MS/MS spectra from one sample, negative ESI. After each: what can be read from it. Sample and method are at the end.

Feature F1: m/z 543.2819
57.0345, 1 (C3H5O-)
59.0138, 11 (C2H3O2-)
61.9884, 1
69.0343, 1 (C4H5O-)
71.0138, 9 (C3H3O2-)
72.9928, 3 (C2HO3-)
75.0087, 9 (C2H3O3-)
85.0295, 11 (C4H5O2-)
87.0086, 4 (C3H3O3-)
89.0242, 4 (C3H5O3-)
95.0141, 3 (C5H3O2-)
99.0089, 6 (C4H3O3-)
101.0239, 1 (C4H5O3-)
103.0039, 1 (C3H3O4-)
109.0658, 1 (C7H9O-)
113.0242, 13 (C5H5O3-)
115.0036, 1 (C4H3O4-)
117.0194, 1 (C4H5O4-)
151.1124, 3 (C10H15O-)
182.1296, 1
183.1390, 21 (C11H19O2-)
211.1341, 7 (C12H19O3-)
231.0502, 1
249.0616, 7 (C9H13O8-)
275.2013, 5 (C18H27O2-)
293.2126, 22 (C18H29O3-)
457.0966, 1
543.2807, 100 (C27H43O11- precursor)
ID: The ion is C27H43O11-. Energy setting: 27.5.

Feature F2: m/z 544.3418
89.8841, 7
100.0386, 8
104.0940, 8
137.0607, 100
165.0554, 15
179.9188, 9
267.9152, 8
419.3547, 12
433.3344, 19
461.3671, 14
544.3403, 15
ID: No annotation. Energy setting: 27.5.

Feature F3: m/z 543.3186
59.0138, 69 (C2H3O2-)
71.0138, 30 (C3H3O2-)
73.0295, 5 (C3H5O2-)
85.0294, 14 (C4H5O2-)
89.0242, 5 (C3H5O3-)
101.0243, 25 (C4H5O3-)
113.0243, 15 (C5H5O3-)
161.0456, 17 (C6H9O5-)
427.2130, 13 (C25H31O6-)
483.2968, 100 (C26H43O8- (loss of C2H4O2))
543.3212, 20 (C28H47O10- precursor)
ID: The ion is C28H47O10-. Likely class: Prenol lipids. Energy setting: 27.5.

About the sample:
Species named by the depositors: Coptis chinensis
Instrument: Q Exactive
Project: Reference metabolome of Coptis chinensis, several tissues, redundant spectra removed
